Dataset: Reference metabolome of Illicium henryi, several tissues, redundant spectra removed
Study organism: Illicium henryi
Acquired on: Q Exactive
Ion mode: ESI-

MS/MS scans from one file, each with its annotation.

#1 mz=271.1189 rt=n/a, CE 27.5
59.014: 149 C2H3O2- / 95.051: 37 / 101.061: 211 C5H9O2- (loss of C8H10O4) / 107.051: 77 C7H7O- (loss of C6H12O5) / 139.040: 182 C7H7O3- (loss of C6H12O3) / 151.040: 328 C8H7O3- (loss of C5H12O3) / 165.128: 370 C11H17O- (loss of C2H2O5) / 183.139: 723 C11H19O2- (loss of C2O4) / 209.118: 129 C12H17O3- (loss of CH2O3) / 227.129: 168 C12H19O4- (loss of CO2) / 253.108: 1000 C13H17O5- (loss of H2O) / 271.119: 277 precursor
ID: Likely formula C13H20O6 ([M-H]-, ion C13H19O6-).

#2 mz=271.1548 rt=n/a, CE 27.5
59.014: 310 C2H3O2- / 71.014: 71 C3H3O2- / 125.024: 81 C6H5O3- (loss of C8H18O2) / 137.097: 55 C9H13O- (loss of C5H10O4) / 153.128: 262 C10H17O- (loss of C4H6O4) / 165.128: 37 C11H17O- (loss of C3H6O4) / 181.159: 132 C12H21O- (loss of C2H2O4) / 191.144: 121 C13H19O- (loss of CH4O4) / 209.155: 577 C13H21O2- (loss of CH2O3) / 213.151: 47 C12H21O3- (loss of C2H2O2) / 225.150: 169 C13H21O3- (loss of CH2O2) / 227.165: 49 C13H23O3- (loss of CO2) / 253.144: 279 C14H21O4- (loss of H2O) / 271.155: 1000 precursor
ID: Composition C14H23O5-; not identified further.

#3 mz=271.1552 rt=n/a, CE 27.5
59.014: 88 C2H3O2- / 71.014: 70 C3H3O2- / 137.097: 36 C9H13O- (loss of C5H10O4) / 139.113: 42 C9H15O- (loss of C5H8O4) / 153.129: 190 C10H17O- (loss of C4H6O4) / 167.145: 54 C11H19O- (loss of C3H4O4) / 179.144: 68 C12H19O- (loss of C2H4O4) / 181.124: 152 C11H17O2- (loss of C3H6O3) / 191.144: 60 C13H19O- (loss of CH4O4) / 197.156: 49 C12H21O2- (loss of C2H2O3) / 209.155: 89 C13H21O2- (loss of CH2O3) / 225.151: 57 C13H21O3- (loss of CH2O2) / 253.144: 68 C14H21O4- (loss of H2O) / 271.155: 1000 precursor
ID: Composition C14H23O5-; not identified further.

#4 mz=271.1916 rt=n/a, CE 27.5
57.035: 41 C3H5O- / 59.014: 241 C2H3O2- / 71.014: 41 C3H3O2- / 73.029: 75 C3H5O2- (loss of C12H22O2) / 83.051: 44 C5H7O- (loss of C10H20O3) / 85.030: 49 C4H5O2- (loss of C11H22O2) / 87.045: 36 C4H7O2- (loss of C11H20O2) / 139.113: 55 C9H15O- (loss of C6H12O3) / 165.129: 69 C11H17O- (loss of C4H10O3) / 169.124: 36 C10H17O2- (loss of C5H10O2) / 187.149: 266 C14H19- (loss of CH8O4) / 205.160: 116 C14H21O- (loss of CH6O3) / 233.156: 43 / 271.192: 1000 precursor
ID: Likely formula C15H28O4 ([M-H]-, ion C15H27O4-).

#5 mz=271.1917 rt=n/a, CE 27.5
57.035: 298 C3H5O- / 69.034: 226 C4H5O- / 71.050: 363 C4H7O- / 83.051: 119 C5H7O- (loss of C10H20O3) / 85.066: 63 C5H9O- (loss of C10H18O3) / 87.045: 624 C4H7O2- (loss of C11H20O2) / 109.066: 125 C7H9O- (loss of C8H18O3) / 113.097: 114 C7H13O- (loss of C8H14O3) / 127.077: 346 C7H11O2- (loss of C8H16O2) / 147.118: 106 C11H15- (loss of C4H12O4) / 155.107: 45 C9H15O2- (loss of C6H12O2) / 165.129: 114 C11H17O- (loss of C4H10O3) / 183.139: 1000 C11H19O2- (loss of C4H8O2) / 271.191: 575 precursor
ID: Composition C15H27O4-; not identified further. Likely class: Prenol lipids.

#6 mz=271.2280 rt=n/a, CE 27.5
57.035: 6 C3H5O- / 59.014: 30 C2H3O2- / 59.913: 6 / 92.102: 8 / 103.027: 6 / 137.951: 6 / 220.882: 6 / 225.223: 47 C15H29O- (loss of CH2O2) / 253.218: 27 C16H29O2- (loss of H2O) / 269.213: 13 / 271.228: 1000 precursor
ID: Composition C16H31O3-; not identified further. Likely class: Fatty Acyls.

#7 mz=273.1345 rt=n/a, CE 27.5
59.014: 154 C2H3O2- / 83.050: 36 / 97.066: 77 C6H9O- (loss of C7H12O5) / 98.001: 47 / 125.097: 76 C8H13O- (loss of C5H8O5) / 151.113: 280 C10H15O- (loss of C3H6O5) / 165.129: 186 C11H17O- (loss of C2H4O5) / 167.144: 1000 C11H19O- (loss of C2H2O5) / 185.154: 46 C11H21O2- (loss of C2O4) / 193.124: 33 / 211.135: 350 C12H19O3- (loss of CH2O3) / 229.144: 137 C12H21O4- (loss of CO2) / 255.124: 715 C13H19O5- (loss of H2O) / 273.135: 891 precursor
ID: Likely formula C13H22O6 ([M-H]-, ion C13H21O6-). Likely class: Fatty Acyls.
Chance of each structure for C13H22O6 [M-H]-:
  0.10 4-(2-carboxyethyl)-4-propan-2-ylheptanedioic acid, CC(C)C(CCC(=O)O)(CCC(=O)O)CCC(=O)O
  0.03 decane-1,4,7-tricarboxylic acid, CCCC(CCC(CCCC(=O)O)C(=O)O)C(=O)O
  0.87 other

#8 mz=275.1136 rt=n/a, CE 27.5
59.014: 1000 C2H3O2- / 109.066: 77 C7H9O- (loss of C5H10O6) / 111.082: 98 C7H11O- (loss of C5H8O6) / 125.097: 208 C8H13O- (loss of C4H6O6) / 127.076: 88 C7H11O2- (loss of C5H8O5) / 153.092: 116 C9H13O2- (loss of C3H6O5) / 155.071: 39 / 171.102: 551 C9H15O3- (loss of C3H4O4) / 173.082: 302 C8H13O4- (loss of C4H6O3) / 197.081: 42 C10H13O4- (loss of C2H6O3) / 215.092: 389 C10H15O5- (loss of C2H4O2) / 215.127: 83 / 233.103: 297 C10H17O6- (loss of C2H2O) / 275.114: 211 precursor
ID: Composition C12H19O7-; not identified further.

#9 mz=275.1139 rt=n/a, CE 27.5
57.035: 62 C3H5O- / 59.014: 614 C2H3O2- / 71.050: 112 C4H7O- / 73.029: 32 / 123.082: 38 / 125.097: 393 C8H13O- (loss of C4H6O6) / 153.092: 264 C9H13O2- (loss of C3H6O5) / 169.087: 90 C9H13O3- (loss of C3H6O4) / 171.103: 335 C9H15O3- (loss of C3H4O4) / 187.098: 89 C9H15O4- (loss of C3H4O3) / 197.083: 40 C10H13O4- (loss of C2H6O3) / 215.093: 1000 C10H15O5- (loss of C2H4O2) / 233.103: 627 C10H17O6- (loss of C2H2O) / 275.114: 252 precursor
ID: Composition C12H19O7-; not identified further.

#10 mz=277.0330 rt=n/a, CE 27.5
78.959: 537 O3P- (loss of C6H14O7) / 96.960: 265 / 96.970: 1000 H2O4P- (loss of C6H12O6)
ID: Composition C6H14O10P-; not identified further.
Chance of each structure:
  0.30 Xylitol 5-phosphate, O=P(O)(O)OCC(O)C(O)C(O)CO as [M+HCOO]-
  0.30 O=P(O)(O)OC(O)C(O)C(O)C(O)C(O)CO as [M-H]-
  0.03 O=P(O)(O)OCC(O)C(O)C(O)C(O)C(O)O as [M-H]- (in silico)
  0.37 other

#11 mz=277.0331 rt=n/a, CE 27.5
78.959: 499 O3P- (loss of C6H14O7) / 96.970: 1000 H2O4P- (loss of C6H12O6)
ID: Composition C6H14O10P-; not identified further. Likely class: Organic phosphoric acids and derivatives.
Chance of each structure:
  0.30 Xylitol 5-phosphate, O=P(O)(O)OCC(O)C(O)C(O)CO as [M+HCOO]-
  0.19 O=P(O)(O)OC(O)C(O)C(O)C(O)C(O)CO as [M-H]-
  0.03 O=P(O)(O)OCC(O)C(O)C(O)C(O)C(O)O as [M-H]- (in silico)
  0.48 other

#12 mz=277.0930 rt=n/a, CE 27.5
55.019: 174 C3H3O- / 57.035: 122 C3H5O- / 59.014: 736 C2H3O2- / 71.014: 1000 C3H3O2- / 73.029: 339 C3H5O2- / 83.014: 139 C4H3O2- (loss of C7H14O6) / 85.030: 615 C4H5O2- (loss of C7H12O6) / 96.960: 645 / 96.970: 143 / 101.024: 551 C4H5O3- (loss of C7H12O5) / 113.024: 348 C5H5O3- (loss of C6H12O5) / 115.040: 325 C5H7O3- (loss of C6H10O5) / 161.046: 183 C6H9O5- (loss of C5H8O3) / 277.093: 130 precursor
ID: Likely formula C11H18O8 ([M-H]-, ion C11H17O8-).

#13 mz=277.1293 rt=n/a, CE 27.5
59.014: 368 C2H3O2- / 71.014: 130 C3H3O2- / 89.024: 156 C3H5O3- (loss of C9H16O4) / 99.082: 352 C6H11O- (loss of C6H10O6) / 145.087: 1000 C7H13O3- (loss of C5H8O4) / 277.129: 516 precursor
ID: Likely formula C12H22O7 ([M-H]-, ion C12H21O7-).

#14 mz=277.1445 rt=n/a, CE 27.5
59.014: 96 C2H3O2- / 97.066: 152 C6H9O- (loss of C10H12O3) / 120.058: 131 C8H8O-• / 135.082: 999 C9H11O- (loss of C7H10O3) / 147.082: 115 C10H11O- (loss of C6H10O3) / 163.113: 374 C11H15O- (loss of C5H6O3) / 173.097: 257 C12H13O- (loss of C4H8O3) / 194.956: 59 / 201.093: 243 C13H13O2- (loss of C3H8O2) / 205.123: 221 C13H17O2- (loss of C3H4O2) / 231.139: 177 C15H19O2- (loss of CH2O2) / 249.150: 1000 C15H21O3- (loss of CO) / 259.134: 816 C16H19O3- (loss of H2O) / 277.145: 332 precursor
ID: Composition C16H21O4-; not identified further.

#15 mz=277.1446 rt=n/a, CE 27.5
57.035: 115 C3H5O- / 59.014: 69 C2H3O2- / 120.058: 199 C8H8O-• / 152.048: 81 / 163.113: 1000 C11H15O- (loss of C5H6O3) / 175.113: 103 C12H15O- (loss of C4H6O3) / 205.160: 103 C14H21O- (loss of C2O3) / 233.155: 188 C15H21O2- (loss of CO2) / 277.145: 901 precursor
ID: Composition C16H21O4-; not identified further.

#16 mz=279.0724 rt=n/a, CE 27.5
57.035: 623 C3H5O- / 59.014: 985 C2H3O2- / 71.014: 288 C3H3O2- / 75.009: 165 C2H3O3- / 89.024: 231 C3H5O3- (loss of C7H10O6) / 99.045: 1000 C5H7O2- (loss of C5H8O7) / 101.024: 409 C4H5O3- (loss of C6H10O6) / 101.061: 183 C5H9O2- (loss of C5H6O7) / 129.056: 162 C6H9O3- (loss of C4H6O6) / 135.030: 492 C4H7O5- (loss of C6H8O4) / 147.066: 530 C6H11O4- (loss of C4H4O5) / 161.046: 975 C6H9O5- (loss of C4H6O4) / 219.124: 206 / 279.073: 152 precursor
ID: Composition C10H15O9-; not identified further.

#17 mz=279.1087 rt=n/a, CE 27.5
59.014: 687 C2H3O2- / 71.014: 273 C3H3O2- / 71.050: 110 C4H7O- / 85.030: 66 C4H5O2- (loss of C7H14O6) / 89.024: 288 C3H5O3- (loss of C8H14O5) / 99.045: 164 C5H7O2- (loss of C6H12O6) / 101.024: 139 C4H5O3- (loss of C7H14O5) / 113.025: 96 C5H5O3- (loss of C6H14O5) / 117.056: 445 C5H9O3- (loss of C6H10O5) / 119.035: 103 C4H7O4- (loss of C7H12O4) / 219.124: 56 / 279.109: 1000 precursor
ID: Likely formula C11H20O8 ([M-H]-, ion C11H19O8-).

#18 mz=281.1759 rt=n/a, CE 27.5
57.035: 38 C3H5O- / 59.014: 66 C2H3O2- / 83.050: 6 C5H7O- (loss of C11H18O3) / 147.081: 9 C10H11O- (loss of C6H14O3) / 149.097: 6 C10H13O- (loss of C6H12O3) / 163.113: 95 C11H15O- (loss of C5H10O3) / 165.128: 86 C11H17O- (loss of C5H8O3) / 187.149: 6 C14H19- (loss of C2H6O4) / 189.128: 47 C13H17O- (loss of C3H8O3) / 203.144: 14 C14H19O- (loss of C2H6O3) / 205.160: 83 C14H21O- (loss of C2H4O3) / 219.140: 32 C14H19O2- (loss of C2H6O2) / 249.150: 15 C15H21O3- (loss of CH4O) / 281.176: 1000 precursor
ID: Likely formula C16H26O4 ([M-H]-, ion C16H25O4-).
Chance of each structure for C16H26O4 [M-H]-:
  0.07 Methoxylaricinolic acid, COCC1C(=O)CC2C(C)(C)CCCC2(C)C1C(=O)O
  0.05 COCC1(C)C(C)C(=O)CC2(CC(=O)O)C(C)CCC12
  0.88 other

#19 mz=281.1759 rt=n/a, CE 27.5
59.014: 125 C2H3O2- / 135.082: 865 C9H11O- (loss of C7H14O3) / 137.098: 91 C9H13O- (loss of C7H12O3) / 187.149: 95 C14H19- (loss of C2H6O4) / 205.160: 399 C14H21O- (loss of C2H4O3) / 249.150: 147 C15H21O3- (loss of CH4O) / 281.176: 1000 precursor
ID: Likely formula C16H26O4 ([M-H]-, ion C16H25O4-).

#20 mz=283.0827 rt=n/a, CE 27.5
59.014: 658 C2H3O2- / 87.009: 1000 C3H3O3- (loss of C10H12O4) / 92.108: 42 / 108.022: 46 / 121.066: 74 C8H9O- (loss of C5H6O6) / 123.045: 44 C7H7O2- (loss of C6H8O5) / 125.061: 46 C7H9O2- (loss of C6H6O5) / 135.045: 200 C8H7O2- (loss of C5H8O5) / 136.053: 183 C8H8O2-• / 151.077: 88 C9H11O2- (loss of C4H4O5) / 177.128: 79 / 195.067: 939 C10H11O4- (loss of C3H4O3) / 239.129: 125 / 283.083: 240 precursor
ID: Composition C13H15O7-; not identified further.

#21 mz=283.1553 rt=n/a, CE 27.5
57.035: 293 C3H5O- / 59.014: 550 C2H3O2- / 97.029: 467 C5H5O2- (loss of C10H18O3) / 98.038: 285 / 99.045: 276 C5H7O2- (loss of C10H16O3) / 109.066: 456 C7H9O- (loss of C8H14O4) / 151.113: 256 C10H15O- (loss of C5H8O4) / 203.145: 794 C14H19O- (loss of CH4O4) / 221.155: 696 C14H21O2- (loss of CH2O3) / 223.134: 242 C13H19O3- (loss of C2H4O2) / 239.167: 354 C14H23O3- (loss of CO2) / 265.146: 356 C15H21O4- (loss of H2O) / 266.153: 617 C15H22O4-• / 283.155: 1000 precursor
ID: Composition C15H23O5-; not identified further.

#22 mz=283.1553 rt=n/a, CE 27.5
57.035: 1000 C3H5O- / 59.014: 207 C2H3O2- / 69.035: 66 C4H5O- / 71.014: 96 C3H3O2- / 71.050: 294 C4H7O- / 73.030: 168 C3H5O2- / 85.030: 78 C4H5O2- (loss of C11H18O3) / 95.050: 76 C6H7O- (loss of C9H16O4) / 115.040: 399 C5H7O3- (loss of C10H16O2) / 135.082: 488 C9H11O- (loss of C6H12O4) / 137.097: 60 C9H13O- (loss of C6H10O4) / 149.097: 90 C10H13O- (loss of C5H10O4) / 221.155: 197 C14H21O2- (loss of CH2O3) / 283.155: 570 precursor
ID: Likely formula C15H24O5 ([M-H]-, ion C15H23O5-).

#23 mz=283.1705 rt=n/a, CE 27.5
59.014: 87 C2H3O2- / 107.050: 965 C7H7O- (loss of C12H16O) / 163.113: 1000 C11H15O- (loss of C8H8O) / 201.026: 42 / 283.171: 650 precursor
ID: Likely formula C19H24O2 ([M-H]-, ion C19H23O2-). Likely class: Benzene and substituted derivatives.
Chance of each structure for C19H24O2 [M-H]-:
  0.39 Cc1ccc(O)c(Cc2cc(C)cc(C(C)(C)C)c2O)c1
  0.03 3-butyl-2-[(2-hydroxy-5-methylphenyl)methyl]-4-methylphenol, CCCCc1c(C)ccc(O)c1Cc1cc(C)ccc1O
  0.58 other

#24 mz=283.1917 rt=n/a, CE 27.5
59.014: 68 C2H3O2- / 137.097: 665 C9H13O- (loss of C7H14O3) / 201.026: 41 / 205.159: 48 C14H21O- (loss of C2H6O3) / 207.176: 252 C14H23O- (loss of C2H4O3) / 251.165: 185 C15H23O3- (loss of CH4O) / 283.192: 1000 precursor
ID: Likely formula C16H28O4 ([M-H]-, ion C16H27O4-).

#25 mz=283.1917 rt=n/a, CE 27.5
137.097: 592 C9H13O- (loss of C7H14O3) / 205.160: 22 / 207.176: 198 C14H23O- (loss of C2H4O3) / 251.166: 77 C15H23O3- (loss of CH4O) / 283.192: 1000 precursor
ID: Likely formula C16H28O4 ([M-H]-, ion C16H27O4-).

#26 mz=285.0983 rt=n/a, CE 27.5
58.006: 32 / 59.014: 1000 C2H3O2- / 71.014: 457 C3H3O2- / 85.030: 87 C4H5O2- / 89.024: 570 C3H5O3- (loss of C10H12O4) / 95.014: 41 C5H3O2- (loss of C8H14O5) / 101.025: 164 C4H5O3- (loss of C9H12O4) / 113.025: 136 C5H5O3- (loss of C8H12O4) / 119.035: 194 C4H7O4- (loss of C9H10O3) / 119.050: 154 C8H7O- (loss of C5H10O6) / 120.997: 156 / 161.046: 45 C6H9O5- (loss of C7H8O2) / 179.057: 106 C6H11O6- (loss of C7H6O)
ID: Likely formula C13H18O7 ([M-H]-, ion C13H17O7-). Likely class: Organooxygen compounds.
Chance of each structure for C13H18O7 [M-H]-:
  0.19 2-hydroxybenzyl beta-d-glucopyranoside, OCC1OC(OCc2ccccc2O)C(O)C(O)C1O
  0.03 OCC1OC(OCc2ccc(O)cc2)C(O)C(O)C1O
  0.78 other

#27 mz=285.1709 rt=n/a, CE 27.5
57.035: 237 C3H5O- / 59.014: 272 C2H3O2- / 69.035: 105 C4H5O- / 71.050: 144 C4H7O- / 73.029: 202 C3H5O2- / 81.035: 144 C5H5O- / 83.050: 213 C5H7O- / 95.050: 120 C6H7O- (loss of C9H18O4) / 97.066: 1000 C6H9O- (loss of C9H16O4) / 99.045: 254 C5H7O2- (loss of C10H18O3) / 109.066: 197 C7H9O- (loss of C8H16O4) / 121.066: 100 C8H9O- (loss of C7H16O4) / 185.118: 253 C10H17O3- (loss of C5H8O2) / 285.171: 563 precursor
ID: Composition C15H25O5-; not identified further.

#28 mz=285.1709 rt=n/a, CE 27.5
55.019: 608 C3H3O- / 57.035: 60 C3H5O- / 59.014: 86 C2H3O2- / 69.035: 75 C4H5O- / 71.050: 144 C4H7O- / 81.035: 75 C5H5O- / 83.050: 1000 C5H7O- / 97.065: 57 / 99.045: 119 C5H7O2- (loss of C10H18O3) / 107.050: 241 C7H7O- (loss of C8H18O4) / 121.066: 439 C8H9O- (loss of C7H16O4) / 123.081: 542 C8H11O- (loss of C7H14O4) / 193.135: 60 / 219.139: 110 C14H19O2- (loss of CH6O3)
ID: Composition C15H25O5-; not identified further.

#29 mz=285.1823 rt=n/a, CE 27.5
59.014: 1000 C2H3O2- / 83.050: 52 C5H7O- / 119.050: 136 C8H7O- (loss of C6H18N2O3) / 120.997: 140 / 225.161: 143 C12H21N2O2- (loss of C2H4O2)
ID: Composition C14H25N2O4-; not identified further.
Chance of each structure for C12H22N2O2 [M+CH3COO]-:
  0.22 1,8-diazacyclotetradecane-2,7-dione, O=C1CCCCC(=O)NCCCCCCN1
  0.78 other

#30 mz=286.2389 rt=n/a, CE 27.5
59.014: 21 C2H3O2- / 61.988: 20 / 70.030: 6 C3H4NO- / 74.061: 11 C3H8NO- / 92.102: 6 / 118.051: 8 C4H8NO3- (loss of C12H24) / 138.136: 5 / 240.234: 30 C15H30NO- (loss of CH2O2) / 242.213: 21 C14H28NO2- (loss of C2H4O) / 251.164: 6 / 268.230: 7 C16H30NO2- (loss of H2O) / 286.239: 1000 precursor
ID: Composition C16H32NO3-; not identified further.
